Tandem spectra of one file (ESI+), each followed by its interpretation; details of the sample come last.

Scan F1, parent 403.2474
abundant (above 30% of base peak): 121.1017 [C9H13+], 153.0909 [C9H13O2+], 165.0911 [C10H13O2+], 239.1794 [C18H23+], 241.1951 [C18H25+], 257.1900 [C18H25O+], 267.1745 [C19H23O+], 285.1850 [C19H25O2+], 303.1954 [C19H27O3+], 331.1907 [C20H27O4+]
less abundant (10-30%): 73.0658 [C4H9O+], 107.0862 [C8H11+], 313.1800 [C20H25O3+], 401.2867
Best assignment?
The ion is C24H35O5+. Eluted at 839 s.

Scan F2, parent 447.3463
abundant (above 30% of base peak): 127.0758 [C7H11O2+], 321.2577, 339.2683, 357.2786 [C24H37O2+], 429.3362 [C28H45O3+], 447.3467 [precursor]
less abundant (10-30%): 73.0658 [C4H9O+], 101.0604 [C5H9O2+], 135.1172 [C10H15+], 161.1325 [C12H17+], 215.1799 [C16H23+], 340.2721, 358.2821, 405.0574
What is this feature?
The ion is C28H47O4+. Likely class: Steroids and steroid derivatives. Eluted at 839 s.

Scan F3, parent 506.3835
abundant (above 30% of base peak): 76.0403 [C2H6NO2+], 132.1023 [C6H14NO2+], 321.2578, 339.2677, 367.3208 [C23H43O3+], 470.3629 [C30H48NO3+]
less abundant (10-30%): 90.0559 [C3H8NO2+], 130.1595 [C8H20N+], 214.1441 [C11H20NO3+], 215.1797 [C16H23+], 229.1591 [C16H21O+], 322.2632, 340.2719, 471.3661
What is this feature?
C30H52NO5+; most likely C30H51NO5 as [M+H]+. No structure assigned. Likely class: Steroids and steroid derivatives. Eluted at 841 s.

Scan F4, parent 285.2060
abundant (above 30% of base peak): 67.0553 [C5H7+], 73.0658 [C4H9O+], 81.0708 [C6H9+], 93.0707 [C7H9+], 95.0863 [C7H11+], 101.0605 [C5H9O2+], 135.1171 [C10H15+], 149.1327 [C11H17+], 159.1169, 177.1275, 195.1385 [C12H19O2+]
less abundant (10-30%): 89.0605, 107.0861 [C8H11+], 121.1017 [C9H13+]
Best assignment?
C16H29O4+; most likely C16H28O4 as [M+H]+. No structure assigned. Eluted at 844 s.
Ranked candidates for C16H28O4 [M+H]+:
7% 1,6-dioxacyclooctadecane-7,18-dione, O=C1CCCCCCCCCCC(=O)OCCCCO1
6% 3-methyl-1,5-dioxacycloheptadecane-6,17-dione, CC1COC(=O)CCCCCCCCCCC(=O)OC1
87% something else

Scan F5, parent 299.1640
abundant (above 30% of base peak): 201.1277 [C14H17O+], 299.1646 [precursor]
less abundant (10-30%): 109.0290 [C6H5O2+], 125.0602 [C7H9O2+], 135.0808 [C9H11O+], 161.0962 [C11H13O+], 189.1276 [C13H17O+], 202.1314, 217.1224 [C14H17O2+], 225.1279 [C16H17O+], 253.1587 [C18H21O+], 266.1301 [C18H18O2+•], 281.1537 [C19H21O2+]
low abundance (below 10%): 89.0606
What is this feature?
The ion is C19H23O3+. Eluted at 851 s.

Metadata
Organism: Fusarium fujikuroi
Mass spectrometer: Q Exactive
Study design: Fusarium fujikuroi was grown in high- or low-nitrogen ICI medium, with or without conditioned medium from Ralstonia solanacearum GMI1000 or its ralsolamycin-deficient ΔrmyA mutant. The study asks how the bacterial lipopeptide ralsolamycin changes fungal secondary metabolite production.
Medium: low-nitrogen ICI medium (6 mM NH4NO3)
Material: culture extract
Treatment: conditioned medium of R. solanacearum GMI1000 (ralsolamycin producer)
Data set: Fusarium
Tags: Co-Culture 10% ICI 100% ICI
